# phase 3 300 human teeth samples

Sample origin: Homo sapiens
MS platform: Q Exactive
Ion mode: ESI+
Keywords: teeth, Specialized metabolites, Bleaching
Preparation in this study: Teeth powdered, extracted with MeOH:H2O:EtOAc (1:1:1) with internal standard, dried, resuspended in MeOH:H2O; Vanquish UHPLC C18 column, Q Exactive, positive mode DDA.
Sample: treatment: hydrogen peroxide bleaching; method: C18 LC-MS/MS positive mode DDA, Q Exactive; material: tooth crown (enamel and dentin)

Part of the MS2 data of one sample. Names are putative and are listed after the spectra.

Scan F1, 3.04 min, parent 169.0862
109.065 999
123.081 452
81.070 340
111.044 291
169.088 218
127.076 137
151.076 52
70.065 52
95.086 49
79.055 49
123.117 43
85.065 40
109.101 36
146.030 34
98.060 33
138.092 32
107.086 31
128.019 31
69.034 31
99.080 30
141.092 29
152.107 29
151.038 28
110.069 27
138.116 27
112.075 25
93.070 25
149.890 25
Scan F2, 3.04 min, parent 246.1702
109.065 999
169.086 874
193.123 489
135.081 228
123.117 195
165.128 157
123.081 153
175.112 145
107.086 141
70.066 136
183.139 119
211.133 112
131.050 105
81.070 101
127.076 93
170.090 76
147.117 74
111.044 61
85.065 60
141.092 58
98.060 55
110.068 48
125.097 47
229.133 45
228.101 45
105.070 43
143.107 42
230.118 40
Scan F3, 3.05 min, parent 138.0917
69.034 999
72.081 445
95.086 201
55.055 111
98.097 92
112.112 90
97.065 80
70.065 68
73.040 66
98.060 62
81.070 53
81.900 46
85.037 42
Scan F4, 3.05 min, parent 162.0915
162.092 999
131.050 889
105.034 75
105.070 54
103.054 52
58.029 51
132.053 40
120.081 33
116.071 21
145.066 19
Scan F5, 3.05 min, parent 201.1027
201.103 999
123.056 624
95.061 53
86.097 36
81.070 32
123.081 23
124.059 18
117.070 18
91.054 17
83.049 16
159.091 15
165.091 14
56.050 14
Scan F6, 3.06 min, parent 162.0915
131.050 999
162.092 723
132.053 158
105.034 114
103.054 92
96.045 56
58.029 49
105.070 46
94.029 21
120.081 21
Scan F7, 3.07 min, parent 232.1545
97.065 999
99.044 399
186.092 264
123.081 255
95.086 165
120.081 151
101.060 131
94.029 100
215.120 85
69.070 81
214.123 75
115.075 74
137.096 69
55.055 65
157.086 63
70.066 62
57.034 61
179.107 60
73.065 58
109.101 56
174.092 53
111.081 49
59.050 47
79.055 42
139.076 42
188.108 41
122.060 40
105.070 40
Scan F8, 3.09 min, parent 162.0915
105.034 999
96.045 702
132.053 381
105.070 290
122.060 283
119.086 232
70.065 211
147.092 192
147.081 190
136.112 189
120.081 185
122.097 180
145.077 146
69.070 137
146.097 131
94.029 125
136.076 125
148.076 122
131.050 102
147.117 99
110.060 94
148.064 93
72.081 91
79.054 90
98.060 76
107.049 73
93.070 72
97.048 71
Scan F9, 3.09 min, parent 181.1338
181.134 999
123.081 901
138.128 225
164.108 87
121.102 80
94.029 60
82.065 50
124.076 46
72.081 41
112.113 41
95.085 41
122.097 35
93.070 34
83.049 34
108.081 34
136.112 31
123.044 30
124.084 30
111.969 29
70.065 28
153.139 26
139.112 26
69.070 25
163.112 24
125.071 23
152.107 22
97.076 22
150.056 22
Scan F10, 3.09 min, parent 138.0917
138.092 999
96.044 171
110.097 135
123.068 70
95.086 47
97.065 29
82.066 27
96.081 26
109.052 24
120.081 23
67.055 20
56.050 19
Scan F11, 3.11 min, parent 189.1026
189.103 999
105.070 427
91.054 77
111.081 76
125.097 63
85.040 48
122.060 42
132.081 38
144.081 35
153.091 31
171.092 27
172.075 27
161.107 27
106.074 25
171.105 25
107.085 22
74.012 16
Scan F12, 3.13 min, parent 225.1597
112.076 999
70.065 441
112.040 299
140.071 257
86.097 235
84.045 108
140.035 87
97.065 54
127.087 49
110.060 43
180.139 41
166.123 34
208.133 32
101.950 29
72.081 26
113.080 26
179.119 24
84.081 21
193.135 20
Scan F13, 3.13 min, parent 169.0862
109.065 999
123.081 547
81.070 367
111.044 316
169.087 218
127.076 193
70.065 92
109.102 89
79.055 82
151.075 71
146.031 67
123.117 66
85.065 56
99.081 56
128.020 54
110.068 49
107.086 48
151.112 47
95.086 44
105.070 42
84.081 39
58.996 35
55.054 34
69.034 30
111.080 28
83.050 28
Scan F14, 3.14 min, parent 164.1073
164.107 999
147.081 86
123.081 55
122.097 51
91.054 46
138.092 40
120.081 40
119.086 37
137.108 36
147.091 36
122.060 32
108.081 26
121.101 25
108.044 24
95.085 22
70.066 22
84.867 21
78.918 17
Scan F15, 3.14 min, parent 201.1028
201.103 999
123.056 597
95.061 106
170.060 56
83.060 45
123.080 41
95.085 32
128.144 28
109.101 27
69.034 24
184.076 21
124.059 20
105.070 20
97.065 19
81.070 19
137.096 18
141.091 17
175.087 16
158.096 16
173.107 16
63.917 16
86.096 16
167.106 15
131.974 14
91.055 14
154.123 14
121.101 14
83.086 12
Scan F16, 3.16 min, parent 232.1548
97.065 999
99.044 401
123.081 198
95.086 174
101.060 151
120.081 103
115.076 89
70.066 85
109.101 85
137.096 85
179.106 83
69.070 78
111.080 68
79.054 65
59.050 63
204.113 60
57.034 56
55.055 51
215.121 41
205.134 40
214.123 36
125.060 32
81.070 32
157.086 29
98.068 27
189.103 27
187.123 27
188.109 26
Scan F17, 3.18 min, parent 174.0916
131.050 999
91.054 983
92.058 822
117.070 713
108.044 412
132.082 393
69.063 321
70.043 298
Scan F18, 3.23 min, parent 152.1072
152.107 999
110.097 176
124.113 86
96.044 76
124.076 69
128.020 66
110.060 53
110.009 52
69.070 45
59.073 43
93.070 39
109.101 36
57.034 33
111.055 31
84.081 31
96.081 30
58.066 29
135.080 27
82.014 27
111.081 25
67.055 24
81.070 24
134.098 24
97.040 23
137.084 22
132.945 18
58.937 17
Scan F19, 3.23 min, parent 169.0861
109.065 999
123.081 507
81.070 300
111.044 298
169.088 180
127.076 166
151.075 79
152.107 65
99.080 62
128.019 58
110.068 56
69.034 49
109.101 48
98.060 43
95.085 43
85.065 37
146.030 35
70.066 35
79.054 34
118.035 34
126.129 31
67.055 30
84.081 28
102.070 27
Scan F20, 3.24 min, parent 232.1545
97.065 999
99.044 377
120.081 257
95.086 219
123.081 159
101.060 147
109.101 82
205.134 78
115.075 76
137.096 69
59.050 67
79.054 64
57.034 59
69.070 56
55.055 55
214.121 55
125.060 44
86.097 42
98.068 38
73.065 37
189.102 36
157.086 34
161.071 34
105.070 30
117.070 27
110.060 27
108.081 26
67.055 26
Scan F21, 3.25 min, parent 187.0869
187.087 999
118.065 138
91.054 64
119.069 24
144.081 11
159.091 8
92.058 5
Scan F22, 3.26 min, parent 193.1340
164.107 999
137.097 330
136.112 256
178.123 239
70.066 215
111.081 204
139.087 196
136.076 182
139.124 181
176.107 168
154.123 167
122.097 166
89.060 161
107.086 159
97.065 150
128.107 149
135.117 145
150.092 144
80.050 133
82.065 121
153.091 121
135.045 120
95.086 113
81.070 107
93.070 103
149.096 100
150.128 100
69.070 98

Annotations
F1 (169.0862): The ion is C9H13O3+.
F2 (246.1702): Main product ions: 193.123 C12H17O2+, 169.086 C9H13O3+, 109.065 C7H9O+. The ion is C12H24NO4+.
F3 (138.0917): The ion is C8H12NO+.
F4 (162.0915): The ion is C10H12NO+.
F5 (201.1027): Fragments: 123.056 C6H7N2O+, 95.061 C5H7N2+. C12H13N2O+; most likely C12H12N2O as [M+H]+. No structure assigned.
F6 (162.0915): The ion is C10H12NO+.
F7 (232.1545): C11H22NO4+; most likely C11H18O4 as [M+NH4]+. No structure assigned.
F8 (162.0915): The ion is C10H12NO+.
F9 (181.1338): The ion is C10H17N2O+.
F10 (138.0917): The ion is C8H12NO+.
F11 (189.1026): The ion is C11H13N2O+.
F12 (225.1597): Assigned ions: 140.071 C7H10NO2+, 112.076 C6H10NO+, 112.040 C5H6NO2+, 70.065 C4H8N+. The ion is C12H21N2O2+.
F13 (169.0862): The ion is C9H13O3+.
F14 (164.1073): Fragments: 147.081 C10H11O+, 123.081 C8H11O+. The ion is C10H14NO+.
F15 (201.1028): Main product ions: 170.060 C11H8NO+, 123.080 C8H11O+, 123.056 C6H7N2O+, 95.061 C5H7N2+, 83.060 C4H7N2+. The ion is C12H13N2O+.
F16 (232.1548): C11H22NO4+; most likely C11H18O4 as [M+NH4]+. No structure assigned.
F17 (174.0916): The ion is C11H12NO+.
F18 (152.1072): The ion is C9H14NO+.
F19 (169.0861): The ion is C9H13O3+.
F20 (232.1545): The ion is C11H22NO4+.
F21 (187.0869): Peaks explained: 159.091 C10H11N2+, 144.081 C10H10N+, 118.065 C8H8N+, 91.054 C7H7+. C11H11N2O+; most likely C11H10N2O as [M+H]+. No structure assigned.
Chance of each structure for C11H10N2O [M+H]+: 28% 4-benzylidene-2-methyl-1H-imidazol-5-one, CC1=NC(=Cc2ccccc2)C(=O)N1 | 72% not listed
F22 (193.1340): Tentative composition C11H17N2O+.
